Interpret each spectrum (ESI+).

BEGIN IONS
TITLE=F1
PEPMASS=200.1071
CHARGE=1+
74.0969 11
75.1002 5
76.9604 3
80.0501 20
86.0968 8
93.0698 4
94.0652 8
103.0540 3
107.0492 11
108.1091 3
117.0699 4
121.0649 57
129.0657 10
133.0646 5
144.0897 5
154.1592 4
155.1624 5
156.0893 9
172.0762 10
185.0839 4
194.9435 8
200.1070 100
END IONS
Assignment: Ion formula C13H14NO+; adduct and structure open. tR 176 s.
Peak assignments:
  80.0501 C5H6N+
  93.0698 C7H9+
  94.0652 C6H8N+
  103.0540 C8H7+ loss of C5H7NO
  107.0492 C7H7O+ loss of C6H7N
  117.0699 C9H9+ loss of C4H5NO
  121.0649 C8H9O+ loss of C5H5N
  133.0646 C9H9O+ loss of C4H5N
  172.0762 C11H10NO+ loss of C2H4
  200.1070 C13H14NO+ precursor

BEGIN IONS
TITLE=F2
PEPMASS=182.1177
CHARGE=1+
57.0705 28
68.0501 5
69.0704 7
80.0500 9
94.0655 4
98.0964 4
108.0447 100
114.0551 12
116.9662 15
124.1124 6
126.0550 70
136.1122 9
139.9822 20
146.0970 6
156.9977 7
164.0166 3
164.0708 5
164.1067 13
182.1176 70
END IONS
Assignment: Ion formula C10H16NO2+; adduct and structure open. tR 177 s.
Peak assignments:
  57.0705 C4H9+
  68.0501 C4H6N+
  69.0704 C5H9+
  80.0500 C5H6N+
  108.0447 C6H6NO+ loss of C4H10O
  114.0551 C5H8NO2+ loss of C5H8
  124.1124 C8H14N+ loss of C2H2O2
  126.0550 C6H8NO2+ loss of C4H8
  136.1122 C9H14N+ loss of CH2O2
  146.0970 C10H12N+ loss of 2 H2O
  164.1067 C10H14NO+ loss of H2O
  182.1176 C10H16NO2+ precursor

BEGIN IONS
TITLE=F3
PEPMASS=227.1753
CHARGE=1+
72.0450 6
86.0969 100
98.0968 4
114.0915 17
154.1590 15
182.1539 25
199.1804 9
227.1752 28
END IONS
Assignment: Ion formula C12H23N2O2+; adduct and structure open. Likely class: Carboxylic acids and derivatives. tR 179 s.
Peak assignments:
  72.0450 C3H6NO+
  86.0969 C5H12N+
  98.0968 C6H12N+
  114.0915 C6H12NO+
  154.1590 C10H20N+ loss of C2H3NO2
  182.1539 C11H20NO+ loss of CH3NO
  199.1804 C11H23N2O+ loss of CO
  227.1752 C12H23N2O2+ precursor

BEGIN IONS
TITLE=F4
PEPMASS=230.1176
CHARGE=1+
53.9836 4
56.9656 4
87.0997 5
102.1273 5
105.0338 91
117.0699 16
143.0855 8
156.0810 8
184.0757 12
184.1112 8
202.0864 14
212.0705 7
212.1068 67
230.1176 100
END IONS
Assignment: Ion formula C14H16NO2+; adduct and structure open. tR 180 s.
Peak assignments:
  105.0338 C7H5O+
  117.0699 C9H9+
  143.0855 C11H11+ loss of C3H5NO2
  156.0810 C11H10N+ loss of C3H6O2
  184.0757 C12H10NO+ loss of C2H6O
  202.0864 C12H12NO2+ loss of C2H4
  212.1068 C14H14NO+ loss of H2O
  230.1176 C14H16NO2+ precursor

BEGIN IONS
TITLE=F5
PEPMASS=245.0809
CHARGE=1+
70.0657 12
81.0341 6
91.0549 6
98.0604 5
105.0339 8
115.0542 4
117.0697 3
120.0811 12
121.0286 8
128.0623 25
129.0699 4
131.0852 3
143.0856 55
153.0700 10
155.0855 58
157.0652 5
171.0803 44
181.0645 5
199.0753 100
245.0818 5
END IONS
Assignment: Level 4: C14H12O4 | [M+H]+. tR 180 s.
Peak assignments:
  81.0341 C5H5O+
  91.0549 C7H7+
  105.0339 C7H5O+
  121.0286 C7H5O2+
  128.0623 C10H8+•
  143.0856 C11H11+
  153.0700 C12H9+ loss of C2H4O4
  155.0855 C12H11+ loss of C2H2O4
  157.0652 C11H9O+ loss of C3H4O3
  171.0803 C12H11O+ loss of C2H2O3
  181.0645 C13H9O+ loss of CH2O2 + H2O
  199.0753 C13H11O2+ loss of CH2O2
  245.0818 C14H13O4+ precursor

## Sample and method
Organisms in the study include: Botrytis cinerea, Bacillus subtilis
Acquired on: Q Exactive HF
Study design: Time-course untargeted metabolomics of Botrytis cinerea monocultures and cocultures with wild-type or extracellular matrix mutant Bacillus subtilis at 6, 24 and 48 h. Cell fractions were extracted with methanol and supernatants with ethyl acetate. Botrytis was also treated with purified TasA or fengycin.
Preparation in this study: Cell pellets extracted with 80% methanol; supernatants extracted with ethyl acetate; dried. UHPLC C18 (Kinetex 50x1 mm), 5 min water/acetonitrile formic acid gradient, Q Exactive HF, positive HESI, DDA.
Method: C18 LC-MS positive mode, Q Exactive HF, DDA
Data set: Botrytis-Bacillus - Interaction
Tags: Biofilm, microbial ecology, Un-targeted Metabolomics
